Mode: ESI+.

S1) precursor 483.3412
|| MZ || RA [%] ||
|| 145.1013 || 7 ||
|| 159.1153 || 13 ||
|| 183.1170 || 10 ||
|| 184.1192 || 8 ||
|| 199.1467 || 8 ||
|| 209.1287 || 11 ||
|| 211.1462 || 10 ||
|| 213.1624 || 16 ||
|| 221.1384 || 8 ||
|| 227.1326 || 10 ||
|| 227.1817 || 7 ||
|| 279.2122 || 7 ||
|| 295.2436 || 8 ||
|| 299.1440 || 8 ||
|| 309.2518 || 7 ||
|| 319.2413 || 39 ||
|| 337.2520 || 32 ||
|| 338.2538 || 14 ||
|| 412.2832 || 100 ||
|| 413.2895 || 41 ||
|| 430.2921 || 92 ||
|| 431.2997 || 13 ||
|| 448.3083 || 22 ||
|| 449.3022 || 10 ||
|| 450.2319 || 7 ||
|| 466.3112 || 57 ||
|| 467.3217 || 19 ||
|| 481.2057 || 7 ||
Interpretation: glycocholic acid, CC(CCC(=O)NCC(=O)O)C1CCC2C3C(O)CC4CC(O)CCC4(C)C3CC(O)C12C or a close isomer (C26H43NO6, [M+NH4]+). Likely class: Steroids and steroid derivatives. Elutes at 4.4 min.
Peak formulas, by exact mass: m/z 145.1013 C11H13+; m/z 183.1170 C14H15+; m/z 199.1467 C15H19+; m/z 209.1287 C11H17N2O2+; m/z 213.1624 C16H21+; m/z 309.2518 C18H33N2O2+; m/z 319.2413 C24H31+; m/z 337.2520 C24H33O+; m/z 412.2832 C26H38NO3+ (H9NO3 lost); m/z 430.2921 C26H40NO4+ (2 H2O + NH3 lost); m/z 431.2997 C26H41NO4+•; m/z 449.3022 C25H41N2O5+ (CH6O lost); m/z 467.3217 C26H45NO6+•
Structure candidates for C26H43NO6 [M+NH4]+, most likely first: glycocholic acid, CC(CCC(=O)NCC(=O)O)C1CCC2C3C(O)CC4CC(O)CCC4(C)C3CC(O)C12C, p=0.45; CC(CCC(=O)NCC(=O)O)C1CCC2C3(O)CCC4CC(O)CCC4(C)C3CC(O)C12C, p=0.07; CC(CCC(=O)NCC(=O)O)C1CCC2C3CC(O)C4CC(O)CCC4(C)C3CC(O)C12C, p=0.04; not listed, p=0.44

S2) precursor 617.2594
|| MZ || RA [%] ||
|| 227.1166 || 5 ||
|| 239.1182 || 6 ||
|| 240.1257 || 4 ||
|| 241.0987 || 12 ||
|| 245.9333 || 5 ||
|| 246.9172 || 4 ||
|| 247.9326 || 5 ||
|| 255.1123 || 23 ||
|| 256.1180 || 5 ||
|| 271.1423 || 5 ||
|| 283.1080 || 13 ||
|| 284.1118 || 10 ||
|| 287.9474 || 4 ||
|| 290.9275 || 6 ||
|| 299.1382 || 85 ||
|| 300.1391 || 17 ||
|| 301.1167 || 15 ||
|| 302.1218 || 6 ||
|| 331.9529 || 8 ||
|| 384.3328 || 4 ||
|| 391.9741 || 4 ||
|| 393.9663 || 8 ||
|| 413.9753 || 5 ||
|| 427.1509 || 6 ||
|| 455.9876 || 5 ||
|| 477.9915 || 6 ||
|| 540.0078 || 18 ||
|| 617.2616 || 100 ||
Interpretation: Ion C33H37N4O8+, likely [M+H]+ of C33H36N4O8; structure open. Likely class: Tetrapyrroles and derivatives. Elutes at 4.8 min.
Peak formulas, by exact mass: m/z 227.1166 C14H15N2O+; m/z 239.1182 C15H15N2O+; m/z 255.1123 C15H15N2O2+; m/z 271.1423 C16H19N2O2+; m/z 283.1080 C16H15N2O3+; m/z 284.1118 C13H18NO6+; m/z 299.1382 C17H19N2O3+; m/z 301.1167 C16H17N2O4+; m/z 617.2616 C33H37N4O8+ precursor

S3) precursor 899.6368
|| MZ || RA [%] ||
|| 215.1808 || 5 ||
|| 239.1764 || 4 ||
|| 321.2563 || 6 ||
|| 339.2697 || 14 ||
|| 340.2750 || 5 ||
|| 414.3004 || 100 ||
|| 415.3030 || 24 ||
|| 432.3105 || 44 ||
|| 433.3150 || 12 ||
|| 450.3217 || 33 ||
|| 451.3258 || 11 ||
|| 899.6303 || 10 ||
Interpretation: The ion is C52H87N2O10+. Elutes at 4.9 min.
Peak formulas, by exact mass: m/z 239.1764 C13H23N2O2+; m/z 321.2563 C24H33+; m/z 414.3004 C26H40NO3+; m/z 432.3105 C26H42NO4+; m/z 450.3217 C26H44NO5+; m/z 899.6303 C52H87N2O10+ precursor

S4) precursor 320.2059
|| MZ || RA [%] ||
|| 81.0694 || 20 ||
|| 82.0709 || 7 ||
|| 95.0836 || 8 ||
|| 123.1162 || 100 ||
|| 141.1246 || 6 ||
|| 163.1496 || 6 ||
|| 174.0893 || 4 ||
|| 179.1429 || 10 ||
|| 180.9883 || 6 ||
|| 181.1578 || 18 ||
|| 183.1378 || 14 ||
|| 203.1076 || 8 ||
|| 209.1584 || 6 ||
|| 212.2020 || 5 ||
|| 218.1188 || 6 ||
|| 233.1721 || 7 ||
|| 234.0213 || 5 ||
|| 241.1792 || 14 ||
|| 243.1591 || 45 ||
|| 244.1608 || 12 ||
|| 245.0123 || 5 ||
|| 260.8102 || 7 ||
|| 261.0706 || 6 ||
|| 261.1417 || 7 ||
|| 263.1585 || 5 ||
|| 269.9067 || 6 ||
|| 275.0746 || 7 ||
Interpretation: Ion C15H30NO6+, likely [M+NH4]+ of C15H26O6; structure open. Elutes at 5.1 min.
Peak formulas, by exact mass: m/z 81.0694 C6H9+; m/z 123.1162 C9H15+; m/z 179.1429 C12H19O+; m/z 181.1578 C12H21O+; m/z 183.1378 C11H19O2+; m/z 241.1792 C14H25O3+ (CH5NO3 lost); m/z 243.1591 C13H23O4+ (C2H7NO2 lost)

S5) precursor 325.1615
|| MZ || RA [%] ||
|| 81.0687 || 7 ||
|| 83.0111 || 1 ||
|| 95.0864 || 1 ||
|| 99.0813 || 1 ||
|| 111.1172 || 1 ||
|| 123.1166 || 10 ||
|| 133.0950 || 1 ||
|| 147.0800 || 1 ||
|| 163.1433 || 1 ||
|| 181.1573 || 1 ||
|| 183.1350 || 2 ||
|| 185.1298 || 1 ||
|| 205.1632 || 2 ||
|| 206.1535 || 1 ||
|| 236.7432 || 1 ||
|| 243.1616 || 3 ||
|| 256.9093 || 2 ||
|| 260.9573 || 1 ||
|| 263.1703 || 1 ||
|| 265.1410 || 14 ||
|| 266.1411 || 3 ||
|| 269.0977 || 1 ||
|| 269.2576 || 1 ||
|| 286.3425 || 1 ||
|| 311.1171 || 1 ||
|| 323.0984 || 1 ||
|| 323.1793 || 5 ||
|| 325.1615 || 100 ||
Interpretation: Ion C15H26NaO6+, likely [M+Na]+ of C15H26O6; structure open. Elutes at 5.1 min.
Peak formulas, by exact mass: m/z 81.0687 C6H9+; m/z 83.0111 C2H4NaO2+; m/z 111.1172 C8H15+; m/z 123.1166 C9H15+; m/z 147.0800 C10H11O+; m/z 181.1573 C12H21O+; m/z 183.1350 C9H20NaO2+; m/z 265.1410 C13H22NaO4+ (C2H4O2 lost); m/z 269.0977 C11H18NaO6+ (C4H8 lost); m/z 325.1615 C15H26NaO6+ precursor
Structure candidates for C15H26O6 [M+Na]+, most likely first: 2,2-bis(acetyloxymethyl)heptyl acetate, CCCCCC(COC(C)=O)(COC(C)=O)COC(C)=O, p=0.08; (3,6-diacetyloxy-2,4-dimethylheptyl) acetate, CC(=O)OCC(C)C(OC(C)=O)C(C)CC(C)OC(C)=O, p=0.08; not listed, p=0.84

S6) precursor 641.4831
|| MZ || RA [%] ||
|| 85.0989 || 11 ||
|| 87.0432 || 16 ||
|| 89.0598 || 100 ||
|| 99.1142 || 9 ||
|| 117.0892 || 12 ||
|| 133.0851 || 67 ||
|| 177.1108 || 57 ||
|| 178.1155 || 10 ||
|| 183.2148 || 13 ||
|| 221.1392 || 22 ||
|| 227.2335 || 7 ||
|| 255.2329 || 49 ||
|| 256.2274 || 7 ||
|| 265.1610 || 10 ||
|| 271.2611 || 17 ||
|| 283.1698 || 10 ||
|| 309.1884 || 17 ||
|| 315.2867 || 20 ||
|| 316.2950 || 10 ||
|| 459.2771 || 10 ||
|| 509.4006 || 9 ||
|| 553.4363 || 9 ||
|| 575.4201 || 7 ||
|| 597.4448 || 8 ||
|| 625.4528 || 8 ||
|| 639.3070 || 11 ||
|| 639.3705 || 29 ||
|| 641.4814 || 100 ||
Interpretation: Ion C33H69O11+, likely [M+H]+ of C33H68O11; structure open. Elutes at 6.9 min.
Peak formulas, by exact mass: m/z 87.0432 C4H7O2+; m/z 89.0598 C4H9O2+; m/z 133.0851 C6H13O3+; m/z 177.1108 C8H17O4+; m/z 221.1392 C10H21O5+; m/z 255.2329 C16H31O2+; m/z 271.2611 C17H35O2+; m/z 283.1698 C19H23O2+; m/z 309.1884 C14H29O7+; m/z 459.2771 C20H43O11+; m/z 509.4006 C27H57O8+; m/z 625.4528 C32H65O11+ (CH4 lost); m/z 641.4814 C33H69O11+ precursor
Structure candidates for C33H68O11 [M+H]+, most likely first: C13-Alcohol-10-ethoxylate, CCCCCCCCCCCCCOCCOCCOCCOCCOCCOCCOCCOCCOCCOCCO, p=0.33; CC(C)CCCCCCCCCCOCCOCCOCCOCCOCCOCCOCCOCCOCCOCCO, p=0.03; not listed, p=0.64

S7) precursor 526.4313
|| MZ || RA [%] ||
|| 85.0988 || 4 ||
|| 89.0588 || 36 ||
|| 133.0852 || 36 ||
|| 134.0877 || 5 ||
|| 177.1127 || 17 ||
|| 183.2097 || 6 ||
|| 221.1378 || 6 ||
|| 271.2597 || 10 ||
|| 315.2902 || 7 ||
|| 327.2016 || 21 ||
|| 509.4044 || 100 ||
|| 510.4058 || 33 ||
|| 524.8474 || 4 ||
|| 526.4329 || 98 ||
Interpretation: Ion C27H60NO8+, likely [M+NH4]+ of C27H56O8; structure open. Elutes at 7.0 min.
Peak formulas, by exact mass: m/z 183.2097 C13H27+; m/z 327.2016 C14H31O8+; m/z 509.4044 C27H57O8+ (NH3 lost); m/z 526.4329 C27H60NO8+ precursor
Structure candidates for C27H56O8 [M+NH4]+, most likely first: CCCCCCCCCCCCCOCCOCCOCCOCCOCCOCCOCCO, p=0.23; CC(C)CCCCCCCCCCOCCOCCOCCOCCOCCOCCOCCO, p=0.16; not listed, p=0.61

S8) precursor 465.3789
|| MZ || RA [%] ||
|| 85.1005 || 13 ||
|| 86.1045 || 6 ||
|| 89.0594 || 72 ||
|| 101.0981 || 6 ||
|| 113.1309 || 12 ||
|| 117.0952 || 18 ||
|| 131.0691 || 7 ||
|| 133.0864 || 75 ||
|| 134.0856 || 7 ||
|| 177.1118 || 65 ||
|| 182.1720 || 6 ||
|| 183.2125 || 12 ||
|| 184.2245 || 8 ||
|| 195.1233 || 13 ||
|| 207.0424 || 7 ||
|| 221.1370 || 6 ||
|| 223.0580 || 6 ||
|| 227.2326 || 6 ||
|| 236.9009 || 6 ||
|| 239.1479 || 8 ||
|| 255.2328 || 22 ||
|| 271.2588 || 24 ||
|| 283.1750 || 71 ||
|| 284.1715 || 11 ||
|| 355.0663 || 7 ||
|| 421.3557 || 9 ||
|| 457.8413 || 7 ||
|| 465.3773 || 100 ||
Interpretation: Ion C25H53O7+, likely [M+H]+ of C25H52O7; structure open. Elutes at 7.0 min.
Peak formulas, by exact mass: m/z 85.1005 C6H13+; m/z 131.0691 C6H11O3+; m/z 195.1233 C8H19O5+; m/z 239.1479 C10H23O6+; m/z 255.2328 C16H31O2+; m/z 283.1750 C12H27O7+; m/z 465.3773 C25H53O7+ precursor
Structure candidates for C25H52O7 [M+H]+, most likely first: CCCCCCCCCCCCCOCCOCCOCCOCCOCCOCCO, p=0.26; CC(C)CCCCCCCCCCOCCOCCOCCOCCOCCOCCO, p=0.04; not listed, p=0.70

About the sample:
Organism: Homo sapiens
Instrument: maXis impact HD
This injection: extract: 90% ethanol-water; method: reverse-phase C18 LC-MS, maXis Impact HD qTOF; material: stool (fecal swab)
Dataset: American Gut Phase 1 - Metabolomics
